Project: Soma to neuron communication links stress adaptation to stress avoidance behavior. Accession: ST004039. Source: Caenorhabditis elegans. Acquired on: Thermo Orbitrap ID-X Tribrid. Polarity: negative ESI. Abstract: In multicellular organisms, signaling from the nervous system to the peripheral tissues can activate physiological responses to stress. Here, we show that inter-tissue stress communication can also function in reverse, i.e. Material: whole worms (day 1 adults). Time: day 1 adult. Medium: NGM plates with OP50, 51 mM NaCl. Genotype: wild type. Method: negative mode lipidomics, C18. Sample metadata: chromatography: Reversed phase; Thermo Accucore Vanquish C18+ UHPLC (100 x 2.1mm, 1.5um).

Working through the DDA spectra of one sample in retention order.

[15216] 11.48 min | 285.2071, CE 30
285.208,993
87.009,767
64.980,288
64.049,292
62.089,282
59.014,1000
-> Composition C16H29O4-; not identified further.
Peak formulas, by exact mass: 59.014 = C2H3O2- | 87.009 = C3H3O3- | 285.208 = precursor

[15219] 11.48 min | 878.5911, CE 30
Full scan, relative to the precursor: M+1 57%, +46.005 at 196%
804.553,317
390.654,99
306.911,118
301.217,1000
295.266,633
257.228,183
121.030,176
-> phosphatidylcholine; PC 19:1_20:5; C47H82NO8P; [M+CH3COO]-.
Peak formulas, by exact mass: 121.030 = C7H5O2- | 257.228 = C19H29- | 301.217 = C20H29O2- | 804.553 = C46H79NO8P- (loss of C3H6O2)

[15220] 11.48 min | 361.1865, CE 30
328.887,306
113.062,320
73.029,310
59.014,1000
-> Composition C17H29O8-; not identified further.
Peak formulas, by exact mass: 59.014 = C2H3O2- | 73.029 = C3H5O2- | 113.062 = C6H9O2-

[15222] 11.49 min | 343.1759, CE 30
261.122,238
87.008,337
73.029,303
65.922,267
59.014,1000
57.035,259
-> Composition C17H27O7-; not identified further.
Peak formulas, by exact mass: 57.035 = C3H5O- | 59.014 = C2H3O2- | 73.029 = C3H5O2- | 87.008 = C3H3O3-

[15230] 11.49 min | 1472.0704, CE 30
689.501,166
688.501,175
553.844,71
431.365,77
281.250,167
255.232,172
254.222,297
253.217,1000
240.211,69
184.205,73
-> Unassigned.

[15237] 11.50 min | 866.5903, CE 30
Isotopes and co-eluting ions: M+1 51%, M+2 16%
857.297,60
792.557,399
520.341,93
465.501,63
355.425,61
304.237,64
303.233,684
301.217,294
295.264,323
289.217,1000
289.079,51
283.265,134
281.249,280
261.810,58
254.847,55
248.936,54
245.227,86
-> Fragments are those of a phosphatidylcholine. Mass fits PC 38:5, C46H82NO8P, as [M+CH3COO]-.
Peak formulas, by exact mass: 245.227 = C18H29- | 281.249 = C18H33O2- | 283.265 = C18H35O2- | 289.217 = C19H29O2- | 295.264 = C19H35O2- | 301.217 = C20H29O2- | 303.233 = C20H31O2- | 520.341 = C26H51NO7P-

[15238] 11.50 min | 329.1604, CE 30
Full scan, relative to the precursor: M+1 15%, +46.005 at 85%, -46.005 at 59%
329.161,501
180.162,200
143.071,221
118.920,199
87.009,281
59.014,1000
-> Tentative composition C16H25O7-.
Peak formulas, by exact mass: 59.014 = C2H3O2- | 87.009 = C3H3O3- | 143.071 = C7H11O3- | 329.161 = precursor

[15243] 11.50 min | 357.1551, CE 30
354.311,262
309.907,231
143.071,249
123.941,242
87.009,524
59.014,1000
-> Composition C17H25O8-; not identified further.
Peak formulas, by exact mass: 59.014 = C2H3O2- | 87.009 = C3H3O3- | 143.071 = C7H11O3-

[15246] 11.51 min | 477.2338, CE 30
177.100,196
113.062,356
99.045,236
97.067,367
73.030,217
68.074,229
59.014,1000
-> Composition C22H37O11-; not identified further.
Peak formulas, by exact mass: 59.014 = C2H3O2- | 73.030 = C3H5O2- | 97.067 = C6H9O- | 99.045 = C5H7O2- | 113.062 = C6H9O2-

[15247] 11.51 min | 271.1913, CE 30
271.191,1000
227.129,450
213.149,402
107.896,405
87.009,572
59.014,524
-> Composition C15H27O4-; not identified further.
Peak formulas, by exact mass: 59.014 = C2H3O2- | 87.009 = C3H3O3- | 213.149 = C12H21O3- (loss of C3H6O) | 227.129 = C12H19O4- (loss of C3H8) | 271.191 = precursor

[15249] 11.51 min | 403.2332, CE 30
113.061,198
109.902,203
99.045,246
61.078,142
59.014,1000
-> Composition C20H35O8-; not identified further.
Peak formulas, by exact mass: 59.014 = C2H3O2- | 99.045 = C5H7O2- | 113.061 = C6H9O2-

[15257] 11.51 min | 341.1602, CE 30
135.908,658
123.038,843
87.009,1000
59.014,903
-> Composition C17H25O7-; not identified further.
Peak formulas, by exact mass: 59.014 = C2H3O2- | 87.009 = C3H3O3-

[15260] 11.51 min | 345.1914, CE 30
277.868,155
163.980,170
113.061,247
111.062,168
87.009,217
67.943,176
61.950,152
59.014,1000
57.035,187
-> Composition C17H29O7-; not identified further.
Peak formulas, by exact mass: 57.035 = C3H5O- | 59.014 = C2H3O2- | 87.009 = C3H3O3- | 113.061 = C6H9O2-

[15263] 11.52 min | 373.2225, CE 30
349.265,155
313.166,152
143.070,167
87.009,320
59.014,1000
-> Composition C19H33O7-; not identified further.
Peak formulas, by exact mass: 59.014 = C2H3O2- | 87.009 = C3H3O3- | 143.070 = C7H11O3- | 313.166 = C16H25O6- (loss of C3H8O)

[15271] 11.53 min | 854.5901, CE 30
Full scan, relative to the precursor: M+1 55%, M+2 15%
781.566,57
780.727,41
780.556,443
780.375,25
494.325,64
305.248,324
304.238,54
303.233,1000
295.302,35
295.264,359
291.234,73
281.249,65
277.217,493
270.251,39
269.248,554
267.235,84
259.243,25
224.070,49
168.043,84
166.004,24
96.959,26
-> PC 37:4, C45H82NO8P, [M+CH3COO]-; phosphatidylcholine by its class-specific fragments.
Peak formulas, by exact mass: 168.043 = C4H11NO4P- | 224.070 = C7H15NO5P- | 269.248 = C17H33O2- | 277.217 = C18H29O2- | 281.249 = C18H33O2- | 295.264 = C19H35O2- | 303.233 = C20H31O2- | 305.248 = C20H33O2- | 494.325 = C24H49NO7P- | 780.556 = C44H79NO8P- (loss of C3H6O2)

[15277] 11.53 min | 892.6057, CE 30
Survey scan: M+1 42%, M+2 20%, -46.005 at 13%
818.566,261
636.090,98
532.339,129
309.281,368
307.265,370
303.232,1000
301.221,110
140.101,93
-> Head-group and chain ions give phosphatidylcholine: PC 20:2_20:4, C48H84NO8P, [M+CH3COO]-.
Peak formulas, by exact mass: 303.232 = C20H31O2- | 309.281 = C20H37O2- | 532.339 = C27H51NO7P-

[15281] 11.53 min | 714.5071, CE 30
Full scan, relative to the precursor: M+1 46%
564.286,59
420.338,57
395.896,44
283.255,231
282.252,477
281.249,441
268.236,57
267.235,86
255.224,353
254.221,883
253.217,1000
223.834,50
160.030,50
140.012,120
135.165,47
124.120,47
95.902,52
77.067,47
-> PE 16:1_18:1, C39H74NO8P, [M-H]-; phosphatidylethanolamine by its class-specific fragments. Chain lengths come from the fragments; sn-positions and double-bond positions are open.
Peak formulas, by exact mass: 140.012 = C2H7NO4P- | 253.217 = C16H29O2- | 281.249 = C18H33O2-

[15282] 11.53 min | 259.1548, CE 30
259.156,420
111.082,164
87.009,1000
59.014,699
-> Composition C13H23O5-; not identified further.
Peak formulas, by exact mass: 59.014 = C2H3O2- | 87.009 = C3H3O3- | 111.082 = C7H11O- | 259.156 = precursor

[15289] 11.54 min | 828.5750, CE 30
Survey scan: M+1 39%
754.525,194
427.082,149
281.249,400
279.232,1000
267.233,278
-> Ion C45H83NO10P-, likely [M+HCOO]- of C44H82NO8P; structure open. Class: Glycerophospholipids.
Peak formulas, by exact mass: 267.233 = C17H31O2- | 279.232 = C18H31O2- | 281.249 = C18H33O2-

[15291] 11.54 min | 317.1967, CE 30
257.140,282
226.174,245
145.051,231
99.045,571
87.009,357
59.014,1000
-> Composition C16H29O6-; not identified further.
Peak formulas, by exact mass: 59.014 = C2H3O2- | 87.009 = C3H3O3- | 99.045 = C5H7O2- | 145.051 = C6H9O4- | 257.140 = C13H21O5- (loss of C3H8O)

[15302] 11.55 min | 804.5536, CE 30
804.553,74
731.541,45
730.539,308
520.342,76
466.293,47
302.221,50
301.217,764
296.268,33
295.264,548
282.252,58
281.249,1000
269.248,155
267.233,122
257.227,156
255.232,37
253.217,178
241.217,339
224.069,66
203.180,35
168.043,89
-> Ion C46H79NO8P-, likely [M-H]- of C46H80NO8P; structure open. Class: Glycerophospholipids.
Peak formulas, by exact mass: 168.043 = C4H11NO4P- | 224.069 = C7H15NO5P- | 241.217 = C15H29O2- | 253.217 = C16H29O2- | 257.227 = C19H29- | 267.233 = C17H31O2- | 269.248 = C17H33O2- | 281.249 = C18H33O2- | 295.264 = C19H35O2- | 301.217 = C20H29O2- | 466.293 = C22H45NO7P- | 520.342 = C26H51NO7P- | 804.553 = precursor

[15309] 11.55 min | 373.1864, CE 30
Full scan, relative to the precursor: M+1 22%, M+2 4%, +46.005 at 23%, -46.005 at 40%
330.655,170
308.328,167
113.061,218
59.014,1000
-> Composition C18H29O8-; not identified further.
Peak formulas, by exact mass: 59.014 = C2H3O2- | 113.061 = C6H9O2-

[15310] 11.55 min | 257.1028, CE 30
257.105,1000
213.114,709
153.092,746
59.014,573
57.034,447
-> Composition C12H17O6-; not identified further.
Peak formulas, by exact mass: 57.034 = C3H5O- | 59.014 = C2H3O2- | 153.092 = C9H13O2- | 213.114 = C11H17O4- (loss of CO2) | 257.105 = precursor

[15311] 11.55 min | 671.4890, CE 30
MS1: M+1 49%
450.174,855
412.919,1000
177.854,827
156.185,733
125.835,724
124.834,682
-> Unassigned.

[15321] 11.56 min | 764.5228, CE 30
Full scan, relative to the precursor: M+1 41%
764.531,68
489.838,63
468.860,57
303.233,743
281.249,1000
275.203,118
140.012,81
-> Lipid: PE 18:1_20:4 (C43H76NO8P, [M-H]-).
Peak formulas, by exact mass: 140.012 = C2H7NO4P- | 281.249 = C18H33O2- | 303.233 = C20H31O2- | 764.531 = precursor
